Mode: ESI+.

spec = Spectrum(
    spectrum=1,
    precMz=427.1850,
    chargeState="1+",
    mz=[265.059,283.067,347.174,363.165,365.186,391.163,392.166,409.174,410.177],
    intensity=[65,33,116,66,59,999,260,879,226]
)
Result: C23H27N2O6+; most likely C23H26N2O6 as [M+H]+. No structure assigned. Likely class: Diazanaphthalenes. Eluted at 5.0 min.
Assigned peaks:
- 409.174 C23H25N2O5+ (H2O lost)
- 391.163 C23H23N2O4+ (2 H2O lost)
- 365.186 C22H25N2O3+ (CH2O3 lost)
- 347.174 C22H23N2O2+ (CH4O4 lost)
- 265.059 C15H9N2O3+

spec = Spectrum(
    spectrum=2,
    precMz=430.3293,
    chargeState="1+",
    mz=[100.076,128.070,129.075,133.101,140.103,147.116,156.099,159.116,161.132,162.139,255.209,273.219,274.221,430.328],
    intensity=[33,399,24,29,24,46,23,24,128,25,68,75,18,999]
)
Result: Composition C27H44NO3+; not identified further. Likely class: Steroids and steroid derivatives. Eluted at 4.5 min.
Assigned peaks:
- 430.328 C27H44NO3+ precursor
- 273.219 C19H29O+
- 255.209 C19H27+
- 161.132 C12H17+
- 159.116 C12H15+
- 147.116 C11H15+
- 133.101 C10H13+
- 128.070 C6H10NO2+
- 100.076 C5H10NO+

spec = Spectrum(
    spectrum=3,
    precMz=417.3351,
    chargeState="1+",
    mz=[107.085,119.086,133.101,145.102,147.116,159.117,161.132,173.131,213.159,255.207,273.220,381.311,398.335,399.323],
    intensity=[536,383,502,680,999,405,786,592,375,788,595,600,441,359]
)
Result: Composition C27H45O3+; not identified further. Likely class: Steroids and steroid derivatives. Eluted at 5.5 min.
Assigned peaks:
- 399.323 C27H43O2+ (H2O lost)
- 381.311 C27H41O+ (2 H2O lost)
- 273.220 C19H29O+
- 173.131 C13H17+
- 161.132 C12H17+
- 159.117 C12H15+
- 147.116 C11H15+
- 145.102 C11H13+
- 133.101 C10H13+
- 119.086 C9H11+
- 107.085 C8H11+

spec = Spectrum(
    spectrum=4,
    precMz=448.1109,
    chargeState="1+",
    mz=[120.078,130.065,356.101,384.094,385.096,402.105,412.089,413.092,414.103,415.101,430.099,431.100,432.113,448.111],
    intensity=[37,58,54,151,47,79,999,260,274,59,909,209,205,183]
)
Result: Formula C16H14FN9O6 ([M+H]+), rings plus double bonds: 14. No structure assigned. Eluted at 4.1 min.
Assigned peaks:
- 448.111 C16H15FN9O6+ precursor
- 430.099 C16H13FN9O5+ (H2O lost)
- 412.089 C16H11FN9O4+ (2 H2O lost)
- 402.105 C15H13FN9O4+ (CH2O2 lost)
- 384.094 C15H11FN9O3+ (CH2O2 + H2O lost)

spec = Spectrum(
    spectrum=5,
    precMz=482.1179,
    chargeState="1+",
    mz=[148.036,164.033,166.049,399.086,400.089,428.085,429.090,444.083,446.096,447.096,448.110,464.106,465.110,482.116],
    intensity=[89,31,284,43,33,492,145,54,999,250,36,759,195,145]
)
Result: Ion C16H17FN9O8+; neutral C16H16FN9O8, RDBE 13; structure open. Eluted at 3.7 min.
Assigned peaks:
- 482.116 C16H17FN9O8+ precursor
- 464.106 C16H15FN9O7+ (H2O lost)
- 446.096 C16H13FN9O6+ (2 H2O lost)
- 428.085 C16H11FN9O5+ (3 H2O lost)
- 166.049 C8H8NO3+

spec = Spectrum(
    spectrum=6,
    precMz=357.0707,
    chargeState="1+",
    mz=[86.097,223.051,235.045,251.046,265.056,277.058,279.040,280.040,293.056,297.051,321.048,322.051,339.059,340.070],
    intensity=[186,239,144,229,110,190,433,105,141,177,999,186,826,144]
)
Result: C17H13N2O7+; most likely C17H12N2O7 as [M+H]+. No structure assigned. Eluted at 3.8 min.
Assigned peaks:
- 340.070 C17H12N2O6+•
- 339.059 C17H11N2O6+ (H2O lost)
- 321.048 C17H9N2O5+ (2 H2O lost)
- 297.051 C15H9N2O5+ (C2H4O2 lost)
- 293.056 C16H9N2O4+ (CH2O2 + H2O lost)
- 277.058 C16H9N2O3+ (CH4O4 lost)
- 223.051 C13H7N2O2+

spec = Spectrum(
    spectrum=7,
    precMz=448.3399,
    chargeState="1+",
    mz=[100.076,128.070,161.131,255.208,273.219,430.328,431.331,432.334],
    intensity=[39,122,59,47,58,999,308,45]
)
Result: Composition C27H46NO4+; not identified further. Likely class: Steroids and steroid derivatives. Eluted at 4.4 min.
Assigned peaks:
- 430.328 C27H44NO3+ (H2O lost)
- 273.219 C19H29O+
- 161.131 C12H17+
- 128.070 C6H10NO2+

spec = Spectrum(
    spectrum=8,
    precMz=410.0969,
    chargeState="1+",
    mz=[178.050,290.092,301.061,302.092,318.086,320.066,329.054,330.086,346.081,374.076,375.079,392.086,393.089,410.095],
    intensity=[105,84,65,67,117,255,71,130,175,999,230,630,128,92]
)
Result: C20H16N3O7+; most likely C20H15N3O7 as [M+H]+. No structure assigned. Eluted at 3.8 min.
Assigned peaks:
- 410.095 C20H16N3O7+ precursor
- 392.086 C20H14N3O6+ (H2O lost)
- 374.076 C20H12N3O5+ (2 H2O lost)
- 346.081 C19H12N3O4+ (CH2O2 + H2O lost)
- 330.086 C19H12N3O3+ (CH4O4 lost)
- 320.066 C17H10N3O4+ (C3H6O3 lost)
- 318.086 C18H12N3O3+ (C2H4O4 lost)
- 302.092 C18H12N3O2+
- 290.092 C17H12N3O2+
- 178.050 C9H8NO3+

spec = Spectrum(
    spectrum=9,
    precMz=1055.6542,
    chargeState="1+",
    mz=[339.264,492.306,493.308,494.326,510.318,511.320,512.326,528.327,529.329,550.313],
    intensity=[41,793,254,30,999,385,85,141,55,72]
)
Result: Composition C62H91N2O12+; not identified further. Eluted at 6.1 min.
Assigned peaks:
- 510.318 C31H44NO5+
- 339.264 C19H35N2O3+

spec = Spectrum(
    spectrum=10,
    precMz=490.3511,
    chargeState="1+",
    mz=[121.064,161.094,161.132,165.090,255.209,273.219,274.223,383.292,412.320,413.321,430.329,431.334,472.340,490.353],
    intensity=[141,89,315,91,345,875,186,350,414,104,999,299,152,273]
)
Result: C29H48NO5+; most likely C29H47NO5 as [M+H]+. No structure assigned. Likely class: Steroids and steroid derivatives. Eluted at 5.0 min.
Assigned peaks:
- 490.353 C29H48NO5+ precursor
- 472.340 C29H46NO4+ (H2O lost)
- 430.329 C27H44NO3+ (C2H4O2 lost)
- 412.320 C27H42NO2+ (C2H6O3 lost)
- 383.292 C26H39O2+
- 273.219 C19H29O+
- 255.209 C19H27+
- 165.090 C10H13O2+
- 161.132 C12H17+
- 161.094 C11H13O+
- 121.064 C8H9O+
Chance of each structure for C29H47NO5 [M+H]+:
- CC(=O)OC1CC(CO)CNC12OC1CC3C4CCC5CC(O)CCC5(C)C4CCC3(C)C1C2C (in silico) (15%)
- CC(=O)OC1CCC2(C)C(CCC3C2CCC2(C)C3CC3OC4(NCC(CO)CC4O)C(C)C32)C1 (in silico) (3%)
- not listed (82%)

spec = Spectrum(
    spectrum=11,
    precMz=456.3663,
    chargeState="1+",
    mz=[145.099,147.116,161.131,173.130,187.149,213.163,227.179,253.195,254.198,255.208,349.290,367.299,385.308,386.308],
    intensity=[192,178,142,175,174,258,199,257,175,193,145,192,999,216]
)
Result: C26H50NO5+; most likely C26H46O5 as [M+NH4]+. No structure assigned. Likely class: Steroids and steroid derivatives. Eluted at 5.3 min.
Assigned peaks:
- 385.308 C26H41O2+ (H9NO3 lost)
- 367.299 C26H39O+ (H11NO4 lost)
- 227.179 C17H23+
- 213.163 C16H21+
- 161.131 C12H17+
- 147.116 C11H15+
Chance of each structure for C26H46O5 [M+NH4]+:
- CC(CCC(O)CCO)C1CCC2C3C(O)CC4CC(O)CCC4(C)C3CC(O)C12C (16%)
- CC(O)C(O)CCC(C)C1CCC2C3C(O)CC4CC(O)CCC4(C)C3CC(O)C12C (14%)
- not listed (70%)

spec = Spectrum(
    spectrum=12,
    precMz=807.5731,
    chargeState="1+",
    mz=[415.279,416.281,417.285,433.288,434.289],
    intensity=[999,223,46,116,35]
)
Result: Composition C48H80NaO8+; not identified further. Likely class: Steroids and steroid derivatives. Eluted at 6.3 min.
Assigned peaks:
- 415.279 C24H40NaO4+

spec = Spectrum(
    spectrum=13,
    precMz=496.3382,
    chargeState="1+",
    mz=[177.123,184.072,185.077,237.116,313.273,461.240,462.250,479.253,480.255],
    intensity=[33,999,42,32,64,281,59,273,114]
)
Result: Composition C24H51NO7P+; not identified further. Eluted at 6.6 min.
Assigned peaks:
- 313.273 C19H37O3+
- 184.072 C5H15NO4P+

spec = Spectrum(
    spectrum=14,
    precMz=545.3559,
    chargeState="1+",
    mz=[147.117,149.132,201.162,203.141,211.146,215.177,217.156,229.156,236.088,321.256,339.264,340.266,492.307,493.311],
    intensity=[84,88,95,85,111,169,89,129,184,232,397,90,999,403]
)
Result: C31H49N2O6+; most likely C31H45NO6 as [M+NH4]+. No structure assigned. Likely class: Steroids and steroid derivatives. Eluted at 6.5 min.
Assigned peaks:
- 492.307 C31H42NO4+ (2 H2O + NH3 lost)
- 339.264 C19H35N2O3+
- 321.256 C24H33+
- 229.156 C16H21O+
- 215.177 C16H23+
- 211.146 C16H19+
- 203.141 C14H19O+
- 201.162 C15H21+
- 149.132 C11H17+
- 147.117 C11H15+
Chance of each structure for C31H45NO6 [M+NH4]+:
- CC(CCC(=O)Nc1ccc(O)c(C(=O)O)c1)C1CCC2C3CCC4CC(O)CCC4(C)C3CC(O)C12C (in silico) (7%)
- CC(CCC(=O)Nc1ccc(O)c(C(=O)O)c1)C1CCC2C3C(O)CC4CC(O)CCC4(C)C3CCC12C (4%)
- Cc1ccc(OC(=O)CCC(C)C2CCC3C4CCC5CC(O)CCC5(C)C4CC(O)C23C)c([N+](=O)[O-])c1 (in silico) (3%)
- not listed (86%)

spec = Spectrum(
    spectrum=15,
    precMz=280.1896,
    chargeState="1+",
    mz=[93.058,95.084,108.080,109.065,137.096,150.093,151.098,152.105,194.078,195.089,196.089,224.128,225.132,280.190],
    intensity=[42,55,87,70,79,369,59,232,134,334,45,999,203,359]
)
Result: C16H26NO3+; most likely C16H25NO3 as [M+H]+. No structure assigned. Eluted at 6.7 min.
Assigned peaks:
- 280.190 C16H26NO3+ precursor
- 224.128 C12H18NO3+ (C4H8 lost)
- 195.089 C10H13NO3+•
- 137.096 C9H13O+
- 109.065 C7H9O+
- 108.080 C7H10N+
- 95.084 C7H11+

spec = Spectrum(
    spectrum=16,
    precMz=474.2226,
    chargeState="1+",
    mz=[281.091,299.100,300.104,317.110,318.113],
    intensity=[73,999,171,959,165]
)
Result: Composition C24H32N3O7+; not identified further. Eluted at 3.8 min.
Assigned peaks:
- 317.110 C16H17N2O5+
- 299.100 C16H15N2O4+
- 281.091 C16H13N2O3+

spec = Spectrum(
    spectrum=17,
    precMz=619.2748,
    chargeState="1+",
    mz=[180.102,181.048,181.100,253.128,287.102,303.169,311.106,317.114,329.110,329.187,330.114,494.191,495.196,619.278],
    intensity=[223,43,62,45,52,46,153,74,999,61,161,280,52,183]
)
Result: C33H39N4O8+; most likely C33H38N4O8 as [M+H]+. No structure assigned. Eluted at 4.6 min.
Assigned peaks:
- 619.278 C33H39N4O8+ precursor
- 311.106 C22H15O2+
- 303.169 C17H23N2O3+
- 287.102 C15H15N2O4+
- 181.100 C14H13+
- 180.102 C10H14NO2+

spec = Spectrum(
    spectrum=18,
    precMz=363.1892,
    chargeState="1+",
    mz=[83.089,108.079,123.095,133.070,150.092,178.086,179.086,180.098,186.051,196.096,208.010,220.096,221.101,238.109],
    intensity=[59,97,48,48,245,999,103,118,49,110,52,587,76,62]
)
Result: Composition C19H27N2O5+; not identified further. Eluted at 4.6 min.
Assigned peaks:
- 220.096 C12H14NO3+
- 196.096 C10H14NO3+
- 179.086 C14H11+
- 178.086 C10H12NO2+

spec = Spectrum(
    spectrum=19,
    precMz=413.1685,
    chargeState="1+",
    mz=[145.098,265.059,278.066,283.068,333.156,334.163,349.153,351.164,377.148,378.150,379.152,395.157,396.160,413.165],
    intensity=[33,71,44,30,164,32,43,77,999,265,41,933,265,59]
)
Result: C22H25N2O6+; most likely C22H24N2O6 as [M+H]+. No structure assigned. Eluted at 4.7 min.
Assigned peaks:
- 413.165 C22H25N2O6+ precursor
- 395.157 C22H23N2O5+ (H2O lost)
- 377.148 C22H21N2O4+ (2 H2O lost)
- 349.153 C21H21N2O3+ (CH2O2 + H2O lost)
- 278.066 C13H12NO6+
- 265.059 C15H9N2O3+

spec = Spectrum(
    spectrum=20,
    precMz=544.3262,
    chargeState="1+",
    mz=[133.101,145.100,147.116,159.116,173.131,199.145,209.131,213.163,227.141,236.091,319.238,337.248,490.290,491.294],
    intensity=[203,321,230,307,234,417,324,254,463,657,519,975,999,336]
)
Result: C31H46NO7+; most likely C31H45NO7 as [M+H]+. No structure assigned. Likely class: Steroids and steroid derivatives. Eluted at 5.0 min.
Assigned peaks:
- 319.238 C24H31+
- 236.091 C12H14NO4+
- 227.141 C16H19O+
- 213.163 C16H21+
- 209.131 C16H17+
- 173.131 C13H17+
- 159.116 C12H15+
- 147.116 C11H15+
- 145.100 C11H13+
- 133.101 C10H13+
Chance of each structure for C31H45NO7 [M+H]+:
- CC(CCC(=O)Nc1ccc(O)c(C(=O)O)c1)C1CCC2C3C(O)CC4CC(O)CCC4(C)C3CC(O)C12C (in silico) (19%)
- not listed (81%)

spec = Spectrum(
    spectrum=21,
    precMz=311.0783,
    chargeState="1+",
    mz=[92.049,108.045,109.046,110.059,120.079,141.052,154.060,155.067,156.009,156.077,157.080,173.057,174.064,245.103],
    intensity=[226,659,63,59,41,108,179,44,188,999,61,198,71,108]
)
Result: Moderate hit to Sulfadimethoxine, COc1cc(NS(=O)(=O)c2ccc(N)cc2)nc(OC)n1; C12H14N4O4S as [M+H]+. The formula is firmer than the structure. The spectrum does not separate it from Sulfadoxine (COc1ncnc(NS(=O)(=O)c2ccc(N)cc2)c1OC). Class: Benzene and substituted derivatives. Eluted at 4.3 min.
Assigned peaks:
- 245.103 C12H13N4O2+ (H2O2S lost)
- 173.057 C9H7N3O+•
- 156.077 C6H10N3O2+
- 156.009 C4H4N4OS+•
- 154.060 C6H8N3O2+
- 141.052 C5H7N3O2+•
- 110.059 C6H8NO+
- 108.045 C6H6NO+
- 92.049 C6H6N+

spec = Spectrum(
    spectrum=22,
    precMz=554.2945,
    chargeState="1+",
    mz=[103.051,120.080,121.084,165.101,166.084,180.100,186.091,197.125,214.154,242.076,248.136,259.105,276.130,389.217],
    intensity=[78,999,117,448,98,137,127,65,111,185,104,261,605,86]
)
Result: C29H40N5O6+; most likely C29H39N5O6 as [M+H]+. No structure assigned. Likely class: Polypeptides. Eluted at 4.3 min.
Assigned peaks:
- 389.217 C20H29N4O4+
- 276.130 C9H18N5O5+
- 242.076 C9H12N3O5+
- 214.154 C10H20N3O2+
- 197.125 C5H17N4O4+
- 186.091 C12H12NO+
- 165.101 C9H13N2O+
- 120.080 C8H10N+
Chance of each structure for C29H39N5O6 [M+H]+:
- CC(C)CC(NC(=O)C(CCC(N)=O)NC(=O)C(N)Cc1ccccc1)C(=O)NC(Cc1ccccc1)C(=O)O (in silico) (11%)
- CCC(C)C(NC(=O)C(CCC(N)=O)NC(=O)C(N)Cc1ccccc1)C(=O)NC(Cc1ccccc1)C(=O)O (in silico) (6%)
- not listed (83%)

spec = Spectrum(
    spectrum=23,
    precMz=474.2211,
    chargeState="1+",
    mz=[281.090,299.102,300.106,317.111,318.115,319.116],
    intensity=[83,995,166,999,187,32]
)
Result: Composition C24H32N3O7+; not identified further. Eluted at 3.8 min.
Assigned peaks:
- 317.111 C16H17N2O5+
- 299.102 C16H15N2O4+
- 281.090 C16H13N2O3+

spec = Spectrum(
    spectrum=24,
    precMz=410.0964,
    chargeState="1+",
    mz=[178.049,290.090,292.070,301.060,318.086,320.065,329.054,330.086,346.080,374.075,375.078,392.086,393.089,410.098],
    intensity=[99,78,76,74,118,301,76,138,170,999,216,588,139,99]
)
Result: C20H16N3O7+; most likely C20H15N3O7 as [M+H]+. No structure assigned. Eluted at 3.8 min.
Assigned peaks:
- 410.098 C20H16N3O7+ precursor
- 392.086 C20H14N3O6+ (H2O lost)
- 374.075 C20H12N3O5+ (2 H2O lost)
- 346.080 C19H12N3O4+ (CH2O2 + H2O lost)
- 330.086 C19H12N3O3+ (CH4O4 lost)
- 320.065 C17H10N3O4+ (C3H6O3 lost)
- 318.086 C18H12N3O3+ (C2H4O4 lost)
- 292.070 C16H10N3O3+
- 290.090 C17H12N3O2+
- 178.049 C9H8NO3+

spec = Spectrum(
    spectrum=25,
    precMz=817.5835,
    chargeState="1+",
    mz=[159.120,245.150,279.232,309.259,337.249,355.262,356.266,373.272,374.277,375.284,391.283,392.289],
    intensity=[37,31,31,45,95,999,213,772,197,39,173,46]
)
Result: Composition C48H81O10+; not identified further. Likely class: Steroids and steroid derivatives. Eluted at 4.9 min.
Assigned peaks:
- 391.283 C24H39O4+
- 373.272 C24H37O3+
- 355.262 C24H35O2+
- 337.249 C24H33O+
Chance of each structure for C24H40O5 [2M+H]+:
- cholic acid, CC(CCC(=O)O)C1CCC2C3C(O)CC4CC(O)CCC4(C)C3CC(O)C12C (30%)
- not listed (70%)

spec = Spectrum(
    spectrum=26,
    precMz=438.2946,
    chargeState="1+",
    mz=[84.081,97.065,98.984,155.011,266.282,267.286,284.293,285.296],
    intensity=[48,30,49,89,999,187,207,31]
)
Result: Tentative: LPE O-16:1 (C21H44NO6P, [M+H]+). Eluted at 6.8 min.
Assigned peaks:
- 284.293 C18H38NO+
- 266.282 C18H36N+
- 98.984 H4O4P+
- 84.081 C5H10N+

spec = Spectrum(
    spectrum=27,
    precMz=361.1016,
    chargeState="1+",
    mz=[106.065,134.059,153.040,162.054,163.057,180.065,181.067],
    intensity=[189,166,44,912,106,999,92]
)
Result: C17H17N2O7+; most likely C17H16N2O7 as [M+H]+. No structure assigned. Eluted at 3.8 min.
Assigned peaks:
- 180.065 C9H10NO3+
- 162.054 C9H8NO2+
- 153.040 C4H9O6+
- 134.059 C8H8NO+
- 106.065 C7H8N+

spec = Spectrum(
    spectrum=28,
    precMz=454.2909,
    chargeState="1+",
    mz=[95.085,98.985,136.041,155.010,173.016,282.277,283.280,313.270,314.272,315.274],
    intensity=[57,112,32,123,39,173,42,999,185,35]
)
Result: [M+H]+ of LPE 16:0, C21H44NO7P (rule-based lipid annotation). Eluted at 6.6 min.
Assigned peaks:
- 282.277 C18H36NO+
- 155.010 C3H8O5P+
- 98.985 H4O4P+
- 95.085 C7H11+

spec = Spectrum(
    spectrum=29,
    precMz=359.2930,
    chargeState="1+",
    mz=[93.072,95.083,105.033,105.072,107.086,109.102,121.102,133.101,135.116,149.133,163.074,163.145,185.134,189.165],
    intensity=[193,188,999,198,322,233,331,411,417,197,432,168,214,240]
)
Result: Composition C24H39O2+; not identified further. Likely class: Steroids and steroid derivatives. Eluted at 7.2 min.
Assigned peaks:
- 163.074 C10H11O2+
- 149.133 C11H17+
- 135.116 C10H15+
- 133.101 C10H13+
- 121.102 C9H13+
- 109.102 C8H13+
- 107.086 C8H11+
- 105.033 C7H5O+

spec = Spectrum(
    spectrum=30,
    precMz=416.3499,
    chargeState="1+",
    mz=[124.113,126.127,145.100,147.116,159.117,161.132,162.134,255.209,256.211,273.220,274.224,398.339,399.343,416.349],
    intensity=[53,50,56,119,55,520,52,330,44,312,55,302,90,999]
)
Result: Formula C27H45NO2, ion [M+H]+. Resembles Tomatidine (C1CC(O)CC2CCC3C(CCC4(C)C3CC3OC5(CCC(C)CN5)C(C)C34)C12C) but not peak for peak; possibly an isomer. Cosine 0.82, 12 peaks. Eluted at 5.4 min.
Assigned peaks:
- 416.349 C27H46NO2+ precursor
- 398.339 C27H44NO+ (H2O lost)
- 273.220 C19H29O+
- 255.209 C19H27+
- 161.132 C12H17+
- 159.117 C12H15+
- 147.116 C11H15+
- 145.100 C11H13+
- 126.127 C8H16N+

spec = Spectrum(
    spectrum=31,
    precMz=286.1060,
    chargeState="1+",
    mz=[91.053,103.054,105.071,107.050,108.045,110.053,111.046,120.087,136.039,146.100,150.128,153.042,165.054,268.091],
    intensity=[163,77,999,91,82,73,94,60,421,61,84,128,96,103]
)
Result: C16H16NO4+; most likely C16H15NO4 as [M+H]+. No structure assigned. Likely class: Benzene and substituted derivatives. Eluted at 4.9 min.
Assigned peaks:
- 165.054 C9H9O3+
- 153.042 C7H7NO3+•
- 136.039 C7H6NO2+
- 108.045 C6H6NO+
- 105.071 C8H9+
- 103.054 C8H7+
- 91.053 C7H7+
Chance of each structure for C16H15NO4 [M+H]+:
- 2-hydroxy-5-(3-phenylpropanoylamino)benzoic acid, O=C(CCc1ccccc1)Nc1ccc(O)c(C(=O)O)c1 (42%)
- not listed (58%)

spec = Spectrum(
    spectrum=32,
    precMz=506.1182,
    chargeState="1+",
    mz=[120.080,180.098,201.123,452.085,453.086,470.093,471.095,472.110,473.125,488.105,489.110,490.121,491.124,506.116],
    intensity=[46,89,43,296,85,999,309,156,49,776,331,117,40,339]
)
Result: Ion C18H17FN9O8+; neutral C18H16FN9O8, RDBE 15; structure open. Eluted at 4.1 min.
Assigned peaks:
- 506.116 C18H17FN9O8+ precursor
- 488.105 C18H15FN9O7+ (H2O lost)
- 470.093 C18H13FN9O6+ (2 H2O lost)
- 453.086 C18H13N8O7+ (H4FNO lost)
- 452.085 C18H11FN9O5+ (3 H2O lost)
- 120.080 C8H10N+

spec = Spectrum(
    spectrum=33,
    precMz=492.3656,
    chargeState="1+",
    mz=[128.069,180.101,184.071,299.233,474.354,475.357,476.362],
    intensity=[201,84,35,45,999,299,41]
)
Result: C29H50NO5+; most likely C29H49NO5 as [M+H]+. No structure assigned. Likely class: Steroids and steroid derivatives. Eluted at 4.2 min.
Assigned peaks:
- 474.354 C29H48NO4+ (H2O lost)
- 180.101 C10H14NO2+

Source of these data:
Acquired on: Orbitrap Fusion
Run type: blank
Dataset: UC Severity Multiomics MSV000082094
Tags: Ulcerative Colitis, Metaproteomics, Quantitative Proteomics
MassIVE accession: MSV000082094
